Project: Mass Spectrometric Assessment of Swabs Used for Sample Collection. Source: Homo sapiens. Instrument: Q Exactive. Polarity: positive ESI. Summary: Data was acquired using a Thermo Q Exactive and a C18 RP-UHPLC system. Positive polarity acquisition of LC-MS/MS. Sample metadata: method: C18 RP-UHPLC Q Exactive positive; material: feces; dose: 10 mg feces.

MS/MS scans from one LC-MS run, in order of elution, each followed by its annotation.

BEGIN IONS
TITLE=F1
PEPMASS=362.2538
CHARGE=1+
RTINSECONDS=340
57.0704 26 C4H9+
69.0701 20 C5H9+
81.0701 26 C6H9+
93.0701 19 C7H9+
95.0855 53 C7H11+
97.1011 28 C7H13+
109.1012 26 C8H13+
119.0856 47 C9H11+
123.0804 47 C8H11O+
125.0962 46 C8H13O+
127.1117 19 C8H15O+
137.0961 100 C9H13O+
139.1117 43 C9H15O+
141.0910 19 C8H13O2+
151.0754 22 C9H11O2+
155.1065 31 C9H15O2+
165.0911 58 C10H13O2+ loss of C8H23NO4
169.0858 24 C9H13O3+ loss of C9H23NO3
183.1015 43 C10H15O3+ loss of C8H21NO3
187.0964 51 C9H15O4+ loss of C9H21NO2
189.1121 75 C9H17O4+ loss of C9H19NO2
201.1119 70 C10H17O4+ loss of C8H19NO2
END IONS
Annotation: Ion C18H36NO6+, likely [M+NH4]+ of C18H32O6; structure open. Class: Fatty Acyls. (p = 0.99)

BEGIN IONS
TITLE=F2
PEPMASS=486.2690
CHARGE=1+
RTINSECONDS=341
59.0496 25 C3H7O+
67.0545 5 C5H7+
69.0701 5 C5H9+
81.0699 7 C6H9+
83.0857 5 C6H11+
93.0699 7 C7H9+
95.0855 7 C7H11+
105.0335 28 C7H5O+
105.0697 3
107.0856 5 C8H11+
109.1012 7 C8H13+
115.0389 7 C5H7O3+
117.0911 9 C6H13O2+
119.0852 6 C9H11+
121.1008 6 C9H13+
133.1012 4 C10H13+
135.1167 3
145.1015 5 C11H13+
163.0754 100 C10H11O2+
164.0787 5
173.0808 26 C8H13O4+
289.1642 5 C14H25O6+ loss of C10H15NO3
END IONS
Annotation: Ion C24H40NO9+, likely [M+NH4]+ of C24H36O9; structure open. (p = 0.91)

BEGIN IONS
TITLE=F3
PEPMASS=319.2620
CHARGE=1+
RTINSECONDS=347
67.0546 85 C5H7+
69.0702 25 C5H9+
79.0544 34 C6H7+
81.0337 23 C5H5O+
81.0700 100 C6H9+
83.0856 19 C6H11+
91.0542 27 C7H7+
93.0699 53 C7H9+
95.0492 20 C6H7O+
95.0855 80 C7H11+
105.0699 22 C8H9+
107.0855 31 C8H11+
109.1012 34 C8H13+
113.0596 58 C6H9O2+
119.0854 28 C9H11+
121.1011 34 C9H13+ loss of C12H22O2
123.1168 24 C9H15+ loss of C12H20O2
131.0856 20 C10H11+ loss of C11H24O2
133.1012 24 C10H13+ loss of C11H22O2
135.1168 24 C10H15+ loss of C11H20O2
145.1012 18 C11H13+ loss of C10H22O2
147.1168 18 C11H15+ loss of C10H20O2
END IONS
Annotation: Ion formula C21H35O2+; adduct and structure open. (p = 1.00)

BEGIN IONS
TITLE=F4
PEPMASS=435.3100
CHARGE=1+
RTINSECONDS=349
67.0547 26 C5H7+
69.0702 100 C5H9+
71.0859 40 C5H11+
79.0543 41 C6H7+
81.0700 43 C6H9+
93.0699 65 C7H9+
95.0855 45 C7H11+
99.0802 25 C6H11O+
107.0492 29 C7H7O+
107.0854 37 C8H11+
119.0854 24 C9H11+
121.0648 27 C8H9O+
121.1010 30 C9H13+
123.0803 30 C8H11O+
131.0854 25 C10H11+
133.1010 32 C10H13+
135.1168 83 C10H15+
149.1324 23 C11H17+
159.1170 32 C12H15+
177.1277 57 C12H17O+
261.1838 27 C17H25O2+ loss of C9H18O3
285.1852 40
END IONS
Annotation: Ion formula C26H43O5+; adduct and structure open. (p = 0.92)

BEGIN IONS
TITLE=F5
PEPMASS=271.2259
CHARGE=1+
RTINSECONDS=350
55.0547 31 C4H7+
57.0704 30 C4H9+
67.0545 27 C5H7+
69.0702 83 C5H9+
81.0700 66 C6H9+ loss of C10H22O3
83.0856 61 C6H11+ loss of C10H20O3
93.0699 25 C7H9+ loss of C9H22O3
95.0855 76 C7H11+ loss of C9H20O3
97.1012 70 C7H13+ loss of C9H18O3
107.0855 22 C8H11+ loss of C8H20O3
109.1012 44 C8H13+ loss of C8H18O3
111.1168 35
119.0856 37 C9H11+ loss of C7H20O3
121.1012 36 C9H13+ loss of C7H18O3
123.1168 22 C9H15+ loss of C7H16O3
133.1012 52 C10H13+ loss of C6H18O3
135.1167 32 C10H15+ loss of C6H16O3
137.0961 23 C9H13O+ loss of C7H18O2
147.1167 42 C11H15+ loss of C5H16O3
161.1324 35
217.1952 100 C16H25+ loss of 3 H2O
235.2056 53 C16H27O+ loss of 2 H2O
END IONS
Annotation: Level 3: related to the [M+H]+ ion of Nephrosteranic acid, CCCCCCCCCCCC1OC(=O)C(C)C1C(=O)O, with -CO (-27.9949 Da). Likely C16H30O3, observed as [M+H]+. The scaffold is a hypothesis.

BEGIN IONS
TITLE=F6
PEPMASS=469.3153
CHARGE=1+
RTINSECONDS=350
55.0547 21 C4H7+
69.0701 31 C5H9+
81.0700 40 C6H9+
83.0856 39 C6H11+
93.0699 30 C7H9+
95.0856 54 C7H11+
97.1012 21 C7H13+
105.0699 25 C8H9+
107.0856 24 C8H11+
109.1012 25 C8H13+
111.0805 23 C7H11O+
121.1008 30 C9H13+
123.0805 47 C8H11O+
125.0962 22 C8H13O+
133.1009 30 C10H13+
135.1171 29 C10H15+
341.1308 57
387.2889 32 C25H39O3+ loss of CH6O4
397.2731 35 C26H37O3+ loss of H8O4
415.2837 78 C26H39O4+ loss of 3 H2O
433.2950 100 C26H41O5+ loss of 2 H2O
451.3075 58 C26H43O6+ loss of H2O
END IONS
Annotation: Precursor ion composition C26H45O7+; no structure assigned.

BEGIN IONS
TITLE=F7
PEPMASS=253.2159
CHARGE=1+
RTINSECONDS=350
55.0547 32 C4H7+ loss of C12H22O2
57.0704 61 C4H9+ loss of C12H20O2
67.0546 41 C5H7+ loss of C11H22O2
69.0702 100 C5H9+ loss of C11H20O2
71.0860 54 C5H11+ loss of C11H18O2
81.0701 99 C6H9+ loss of C10H20O2
83.0857 53 C6H11+ loss of C10H18O2
93.0699 38 C7H9+ loss of C9H20O2
95.0855 77 C7H11+ loss of C9H18O2
97.1011 50 C7H13+ loss of C9H16O2
99.0803 28 C6H11O+ loss of C10H18O
105.0698 33 C8H9+ loss of C8H20O2
107.0853 34 C8H11+ loss of C8H18O2
109.1013 56 C8H13+ loss of C8H16O2
119.0855 41 C9H11+ loss of C7H18O2
121.1010 42 C9H13+ loss of C7H16O2
133.1009 48 C10H13+ loss of C6H16O2
137.0958 31 C9H13O+ loss of C7H16O
147.1166 46
161.1322 32
217.1949 58 C16H25+ loss of 2 H2O
235.2052 45 C16H27O+ loss of H2O
END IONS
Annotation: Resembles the [M+H-H2O]+ spectrum of 16-hydroxypalmitic acid (O=C(O)CCCCCCCCCCCCCCCO, m/z 255.2319); the precursor differs by -H2. That gives C16H29O2+. The link is tentative.

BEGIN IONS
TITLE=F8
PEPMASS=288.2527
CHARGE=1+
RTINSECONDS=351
55.0547 31 C4H7+
57.0703 36 C4H9+
67.0545 31 C5H7+
69.0702 100 C5H9+
81.0700 87 C6H9+
83.0856 56 C6H11+
93.0700 30 C7H9+ loss of C9H25NO3
95.0856 75 C7H11+ loss of C9H23NO3
97.1012 56 C7H13+ loss of C9H21NO3
107.0857 47 C8H11+ loss of C8H23NO3
109.1012 50 C8H13+ loss of C8H21NO3
111.1166 35 C8H15+ loss of C8H19NO3
119.0856 48 C9H11+ loss of C7H23NO3
121.1012 38 C9H13+ loss of C7H21NO3
123.1164 29 C9H15+ loss of C7H19NO3
133.1011 43 C10H13+ loss of C6H21NO3
135.1169 34 C10H15+ loss of C6H19NO3
137.0962 66 C9H13O+ loss of C7H21NO2
147.1166 36 C11H15+ loss of C5H19NO3
167.1431 88
217.1951 98 C16H25+ loss of H9NO3
235.2056 86 C16H27O+ loss of 2 H2O + NH3
END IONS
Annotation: Ion C16H34NO3+, likely [M+NH4]+ of C16H30O3; structure open. (p = 0.93)

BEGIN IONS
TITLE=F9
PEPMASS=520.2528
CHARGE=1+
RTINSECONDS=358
57.0340 2
59.0496 40 C3H7O+
81.0701 1
83.0857 1
86.0965 2
93.0698 1
95.0855 2
105.0335 30 C7H5O+
109.1011 1
117.0910 18 C6H13O2+
121.1010 1
124.9997 1
149.0233 4 C8H5O3+
149.0597 16 C9H9O2+
163.0754 100 C10H11O2+
164.0788 5
184.0732 18 C9H12O4+•
193.0856 2
207.0651 4 C11H11O4+
221.1168 2
END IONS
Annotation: Ion C27H38NO9+, likely [M+NH4]+ of C27H34O9; structure open. Class: Benzene and substituted derivatives. (p = 0.95)

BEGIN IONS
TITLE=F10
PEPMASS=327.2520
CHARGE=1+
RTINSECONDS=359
55.0547 15 C4H7+
67.0546 79 C5H7+
69.0702 19 C5H9+
71.0494 5 C4H7O+
79.0544 36 C6H7+
81.0700 96 C6H9+
83.0856 18 C6H11+
91.0542 14 C7H7+
93.0699 57 C7H9+
95.0855 100 C7H11+
97.0648 5 C6H9O+
97.1011 9 C7H13+
105.0699 9 C8H9+
107.0855 37 C8H11+
109.1012 42 C8H13+
119.0855 6 C9H11+
121.1011 30 C9H13+
123.1168 9 C9H15+
133.1012 7 C10H13+ loss of C9H22O4
135.1168 28 C10H15+ loss of C9H20O4
147.1168 4 C11H15+ loss of C8H20O4
149.1325 14 C11H17+ loss of C8H18O4
END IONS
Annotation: Ion C19H35O4+, likely [M+H]+ of C19H34O4; structure open. Class: Fatty Acyls. (p = 0.81)

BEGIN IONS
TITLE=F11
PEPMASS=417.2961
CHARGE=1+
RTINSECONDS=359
57.0704 4 C4H9+
60.0448 12 C2H6NO+
69.0701 7 C5H9+
81.0700 13 C6H9+
83.0856 7 C6H11+
95.0855 8 C7H11+
97.1011 5 C7H13+
106.0498 51 C3H8NO3+
107.0858 4 C8H11+
109.1011 5 C8H13+
116.0342 14 C4H6NO3+
121.1013 5 C9H13+
135.1163 6 C10H15+
145.0607 100 C5H9N2O3+
163.0714 9 C5H11N2O4+
187.0722 4 C7H11N2O4+
237.2212 24 C16H29O+ loss of C5H12N2O5
266.2478 11 C17H32NO+ loss of C4H9NO5
284.2573 8 C17H34NO2+ loss of C4H7NO4
312.2522 25 C18H34NO3+ loss of C3H7NO3
381.2753 12 C21H37N2O4+ loss of 2 H2O
399.2850 20 C21H39N2O5+ loss of H2O
END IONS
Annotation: Ion C21H41N2O6+, likely [M+H]+ of C21H40N2O6; structure open. Class: Carboxylic acids and derivatives. (p = 0.99).
Possible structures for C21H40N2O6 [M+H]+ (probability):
CCCCCCCCCCCCCC(O)CC(=O)NCC(=O)NC(CO)C(=O)O (in silico): 0.15
CC(C)CCCCCCCCCCC(O)CC(=O)NCC(=O)NC(CO)C(=O)O (in silico): 0.06
other: 0.79

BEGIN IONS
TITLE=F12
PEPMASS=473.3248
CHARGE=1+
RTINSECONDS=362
69.0702 38 C5H9+
81.0700 65 C6H9+
93.0699 48 C7H9+
95.0855 96 C7H11+
105.0699 34 C8H9+
107.0856 58 C8H11+
109.1012 72 C8H13+
119.0854 45 C9H11+
121.1011 59 C9H13+
123.1167 47 C9H15+
133.1012 41 C10H13+
135.1167 47 C10H15+
137.0960 55 C9H13O+
139.0753 34 C8H11O2+
147.1167 51 C11H15+
149.1325 38 C11H17+
161.1325 34 C12H17+
165.0911 80 C10H13O2+
175.1479 44 C13H19+
191.1793 100 C14H23+
203.1061 36 C13H15O2+
473.3232 64 C29H45O5+ precursor
END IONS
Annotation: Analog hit: 11-Keto-beta-boswellic acid | CC1CCC2(C)CCC3(C)C(=C2C1C)CC(=O)C1C2(C)CCC(O)C(C)(C(=O)O)C2CCC13C | [M+H]+ | delta +1.9793 | +O -CH2. That gives C29H44O5 ([M+H]+). The scaffold is a hypothesis.

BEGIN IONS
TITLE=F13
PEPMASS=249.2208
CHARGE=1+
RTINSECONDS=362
55.0547 15 C4H7+ loss of C13H22O
57.0703 15 C4H9+ loss of C13H20O
67.0546 58 C5H7+ loss of C12H22O
69.0701 19 C5H9+ loss of C12H20O
79.0544 21 C6H7+ loss of C11H22O
81.0700 94 C6H9+ loss of C11H20O
83.0856 17 C6H11+ loss of C11H18O
91.0543 20 C7H7+ loss of C10H22O
93.0699 43 C7H9+ loss of C10H20O
95.0856 100 C7H11+ loss of C10H18O
99.0440 16
105.0700 21 C8H9+ loss of C9H20O
107.0855 29 C8H11+ loss of C9H18O
109.1013 45 C8H13+ loss of C9H16O
119.0854 16 C9H11+ loss of C8H18O
121.1011 40 C9H13+ loss of C8H16O
123.1171 16 C9H15+ loss of C8H14O
133.1014 20 C10H13+ loss of C7H16O
135.1166 46 C10H15+ loss of C7H14O
149.1326 36 C11H17+ loss of C6H12O
231.2108 15
249.2213 89 C17H29O+ precursor
END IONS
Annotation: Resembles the [M+H-H2O]+ spectrum of FA 18:2 (m/z 263.2369); the precursor differs by -CH2. That gives C17H29O+. Treat the relationship as a lead only.

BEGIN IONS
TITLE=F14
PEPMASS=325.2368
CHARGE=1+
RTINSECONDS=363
67.0546 7
69.0702 10
71.0858 24
81.0700 17 C6H9+
93.0699 9 C7H9+
95.0855 20 C7H11+
99.0804 22 C6H11O+
107.0856 11 C8H11+
109.0648 15 C7H9O+
109.1012 11 C8H13+
119.0856 10 C9H11+
121.1012 8 C9H13+
139.1116 8 C9H15O+ loss of C10H18O3
165.1275 64 C11H17O+ loss of C8H16O3
177.1274 8 C12H17O+ loss of C7H16O3
181.1586 18 C12H21O+ loss of C7H12O3
251.1641 8 C15H23O3+ loss of C4H10O
261.2210 23 C18H29O+ loss of CH2O2 + H2O
279.2317 8 C18H31O2+ loss of CH2O2
289.2158 46 C19H29O2+ loss of 2 H2O
307.2261 100 C19H31O3+ loss of H2O
308.2293 9
END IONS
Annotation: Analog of FA 18:2;O; mass difference +27.9949, +CO. That gives C19H32O4 ([M+H]+). The formula is firmer than the structure.

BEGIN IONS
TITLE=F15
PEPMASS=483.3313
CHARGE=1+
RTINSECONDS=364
67.0546 10 C5H7+
79.0546 11 C6H7+
81.0700 24 C6H9+
93.0700 11 C7H9+
95.0855 31 C7H11+
97.1013 11 C7H13+
105.0336 14 C7H5O+
107.0858 17 C8H11+
109.1010 16 C8H13+
121.1012 11 C9H13+
123.0439 14 C7H7O2+
123.0804 16 C8H11O+
125.0957 18 C8H13O+
135.1169 10 C10H15+
149.0598 16 C9H9O2+
151.0757 19 C9H11O2+
401.3039 23 C26H41O3+ loss of CH6O4
411.2867 22
429.2982 63 C27H41O4+ loss of 3 H2O
447.3089 100 C27H43O5+ loss of 2 H2O
448.3133 13
465.3214 32 C27H45O6+ loss of H2O
END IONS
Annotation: Ion formula C27H47O7+; adduct and structure open. (p = 0.98)

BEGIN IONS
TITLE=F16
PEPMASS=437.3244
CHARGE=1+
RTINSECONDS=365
55.0547 23 C4H7+
67.0545 25 C5H7+
69.0702 100 C5H9+
81.0701 41 C6H9+
93.0699 40 C7H9+
95.0855 40 C7H11+
97.0650 19 C6H9O+
105.0701 24 C8H9+
107.0856 21 C8H11+
109.1013 31 C8H13+
119.0856 23 C9H11+
121.1015 29 C9H13+
133.1010 45 C10H13+
135.1171 21 C10H15+
139.1116 42 C9H15O+
141.0548 36 C7H9O3+
147.1167 19 C11H15+
151.1117 29 C10H15O+
161.1328 23 C12H17+
197.1171 36 C11H17O3+
217.1949 29 C16H25+
263.1996 38 C17H27O2+ loss of C9H18O3
END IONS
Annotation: Ion formula probably C26H45O5+. (p = 0.81)

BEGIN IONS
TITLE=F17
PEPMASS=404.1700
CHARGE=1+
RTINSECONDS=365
81.0700 2
95.0491 2
95.0856 1
105.0335 62 C7H5O+
106.0368 2
109.1013 1
123.0442 2
149.0598 100 C9H9O2+
150.0631 5
177.0546 12 C10H9O3+
221.0809 13 C12H13O4+ loss of C9H13NO3
END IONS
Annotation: Ion C21H26NO7+, likely [M+NH4]+ of C21H22O7; structure open. (p = 0.96).
Possible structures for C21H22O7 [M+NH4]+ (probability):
O=C(OCCOCCOCCOC(=O)c1ccccc1)C(=O)c1ccccc1: 0.44
CC(OC(=O)c1ccccc1)C(=O)OCCOCCOC(=O)c1ccccc1 (in silico): 0.08
other: 0.48

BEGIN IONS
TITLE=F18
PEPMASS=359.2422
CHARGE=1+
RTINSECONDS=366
55.0547 16 C4H7+
67.0545 15 C5H7+
69.0702 9 C5H9+
81.0699 21 C6H9+
83.0857 28 C6H11+
93.0699 16 C7H9+
95.0856 18 C7H11+
97.1012 74 C7H13+
107.0856 41 C8H11+
109.1012 12 C8H13+
121.1009 11 C9H13+
125.0961 100 C8H13O+
135.0803 25 C9H11O+
143.1067 9 C8H15O2+
149.0599 14 C9H9O2+
153.0912 29 C9H13O2+
163.0755 17 C10H11O2+ loss of C9H24O4
171.1015 10 C9H15O3+ loss of C10H20O3
171.1379 15 C10H19O2+ loss of C9H16O4
189.1122 33 C9H17O4+ loss of C10H18O2
211.0602 18
217.1435 98 C11H21O4+ loss of C8H14O2
END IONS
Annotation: Ion C19H35O6+, likely [M+H]+ of C19H34O6; structure open. Class: Fatty Acyls. (p = 0.94).
Possible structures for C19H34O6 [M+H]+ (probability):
CCOC(=O)CCCCCCCC(=O)OCCCCCCCC(=O)O (in silico): 0.15
CCOC(=O)CCCCCCCOC(=O)CCCCCCCC(=O)O (in silico): 0.04
other: 0.81

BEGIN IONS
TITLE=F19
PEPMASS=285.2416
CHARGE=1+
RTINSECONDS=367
57.0704 14 C4H9+
67.0546 40 C5H7+
69.0702 17 C5H9+
71.0495 12 C4H7O+
71.0858 15 C5H11+
79.0545 13 C6H7+
81.0700 85 C6H9+
83.0857 21 C6H11+
93.0699 30 C7H9+ loss of C10H24O3
95.0855 100 C7H11+ loss of C10H22O3
97.1012 12 C7H13+ loss of C10H20O3
105.0334 12
107.0855 24 C8H11+ loss of C9H22O3
109.1012 58 C8H13+ loss of C9H20O3
119.0854 11 C9H11+ loss of C8H22O3
121.1012 26 C9H13+ loss of C8H20O3
123.1168 26 C9H15+ loss of C8H18O3
135.1168 52 C10H15+ loss of C7H18O3
141.1272 32 C9H17O+ loss of C8H16O2
149.1326 40 C11H17+ loss of C6H16O3
251.2005 34
269.2107 16
END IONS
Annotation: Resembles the [M+H]+ spectrum of FA 18:2;O (m/z 297.2424); the precursor differs by -C. Likely C17H32O3, observed as [M+H]+. The link is tentative.

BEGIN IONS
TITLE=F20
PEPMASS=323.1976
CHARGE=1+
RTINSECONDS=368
109.0049 3
136.9998 100 C5H6KO2+ loss of C12H26O
138.0032 1
155.0104 14 C5H8KO3+ loss of C12H24
193.0624 4
211.0730 21 C9H16KO3+ loss of C8H16
267.1352 5 C13H24KO3+ loss of C4H8
323.1977 2 C17H32KO3+ precursor
END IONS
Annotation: Ion formula C17H32KO3+; adduct and structure open. This ion alone may not settle the call. (p = 0.95)

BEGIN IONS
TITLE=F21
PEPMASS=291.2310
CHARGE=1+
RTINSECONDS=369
55.0547 17 C4H7+
67.0546 100 C5H7+
69.0702 14 C5H9+
79.0544 56 C6H7+
81.0700 97 C6H9+
83.0856 11 C6H11+
91.0543 25 C7H7+
93.0699 71 C7H9+ loss of C12H22O2
95.0492 7 C6H7O+ loss of C13H24O
95.0855 82 C7H11+ loss of C12H20O2
105.0699 12 C8H9+ loss of C11H22O2
107.0855 43 C8H11+ loss of C11H20O2
109.1012 33 C8H13+ loss of C11H18O2
119.0855 9 C9H11+ loss of C10H20O2
121.1012 36 C9H13+ loss of C10H18O2
123.1167 7 C9H15+ loss of C10H16O2
133.1012 8 C10H13+ loss of C9H18O2
135.1168 27 C10H15+ loss of C9H16O2
149.1325 9 C11H17+ loss of C8H14O2
165.0911 29 C10H13O2+ loss of C9H18
179.1068 7 C11H15O2+ loss of C8H16
233.2265 11 C17H29+ loss of C2H2O2
END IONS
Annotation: Ion formula C19H31O2+; adduct and structure open. Class: Fatty Acyls. (p = 1.00)

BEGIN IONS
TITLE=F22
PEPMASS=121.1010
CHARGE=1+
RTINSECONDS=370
55.0547 4 C4H7+ loss of C5H6
67.0546 32 C5H7+ loss of C4H6
79.0544 74 C6H7+ loss of C3H6
80.0578 2
91.0542 4 C7H7+ loss of C2H6
93.0699 88 C7H9+ loss of C2H4
94.0731 3
95.0490 4
105.0698 3
119.0854 1
121.1012 100 C9H13+ precursor
END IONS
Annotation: Ion formula C9H13+; adduct and structure open. (p = 1.00) May be an in-source fragment of F19.

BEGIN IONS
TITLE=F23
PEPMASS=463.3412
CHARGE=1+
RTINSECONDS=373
69.0702 73 C5H9+
71.0858 31 C5H11+
79.0545 37 C6H7+
81.0702 56 C6H9+
93.0699 51 C7H9+
95.0855 59 C7H11+
107.0489 35 C7H7O+
107.0855 51 C8H11+
109.1011 41 C8H13+
119.0858 31 C9H11+
121.1012 40 C9H13+
133.1013 38 C10H13+
135.1166 47 C10H15+
145.1011 36 C11H13+
149.0599 100 C9H9O2+
149.0961 62 C10H13O+
149.1323 31 C11H17+
165.0911 72 C10H13O2+
166.0941 49
167.0703 37 C9H11O3+
209.0813 33 C11H13O4+
445.3315 36 C28H45O4+ loss of H2O
END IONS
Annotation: Ion C28H47O5+, likely [M+H]+ of C28H46O5; structure open. (p = 0.79)

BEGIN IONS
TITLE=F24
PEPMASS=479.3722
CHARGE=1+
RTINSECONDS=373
57.0704 3
67.0546 4
69.0703 6 C5H9+
81.0700 11 C6H9+
83.0856 4 C6H11+
93.0698 4 C7H9+
95.0854 11 C7H11+
99.0805 3
107.0856 3
109.1012 6 C8H13+
119.0858 3
121.1009 6 C9H13+
133.1012 4 C10H13+
135.1169 4 C10H15+
137.1324 4
149.0960 3
149.1327 3
161.1323 4
165.0911 100 C10H13O2+
166.0945 5
205.1221 7 C13H17O2+
339.2893 5 C21H39O3+ loss of C8H12O2
END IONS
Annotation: Ion C29H51O5+, likely [M+H]+ of C29H50O5; structure open. Class: Prenol lipids. (p = 0.94).
Possible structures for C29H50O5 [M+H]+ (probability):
Cc1c(C)c2c(c(C)c1O)CCC(C)(CCCC(C)CCCC(C)(O)CCC(O)C(C)(C)O)O2: 0.30
Cc1c(C)c2c(c(C)c1O)CCC(C)(CCCC(CO)CCCC(CO)CCCC(C)CO)O2: 0.12
CCC(O)C(O)CCC(C)(O)CCCC(C)CCCC1(C)CCc2c(C)c(O)c(C)c(C)c2O1: 0.06
other: 0.52

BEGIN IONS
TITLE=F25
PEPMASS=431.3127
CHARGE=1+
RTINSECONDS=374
60.0448 13 C2H6NO+
69.0702 5 C5H9+
81.0700 7 C6H9+
83.0856 5 C6H11+
95.0856 7 C7H11+
97.1012 6 C7H13+
105.0334 9 C7H5O+
106.0499 48 C3H8NO3+
109.1013 5 C8H13+
116.0342 13 C4H6NO3+
121.1012 5 C9H13+
135.1169 5 C10H15+
145.0608 100 C5H9N2O3+
149.0598 11 C9H9O2+
163.0727 11
233.2261 5 C17H29+ loss of C5H14N2O6
251.2371 5 C17H31O+ loss of C5H12N2O5
280.2632 19 C18H34NO+ loss of C4H9NO5
298.2736 21 C18H36NO2+ loss of C4H7NO4
326.2686 26 C19H36NO3+ loss of C3H7NO3
395.2908 12 C22H39N2O4+ loss of 2 H2O
413.3015 22 C22H41N2O5+ loss of H2O
END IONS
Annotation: Ion C22H43N2O6+, likely [M+H]+ of C22H42N2O6; structure open. Class: Carboxylic acids and derivatives. (p = 0.98).
Possible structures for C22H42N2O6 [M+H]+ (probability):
N-3-hydroxy-13-methyl-hexadecanoyl glycyl-serine, CC(C)CCCCCCCCCCCC(O)CC(=O)NCC(=O)NC(CO)C(=O)O: 0.30
CCCCCCCCCCCCCCC(O)CC(=O)NCC(=O)NC(CO)C(=O)O (in silico): 0.03
CCCC(C)CCCCCCCCCC(O)CC(=O)NCC(=O)NC(CO)C(=O)O: 0.03
other: 0.64
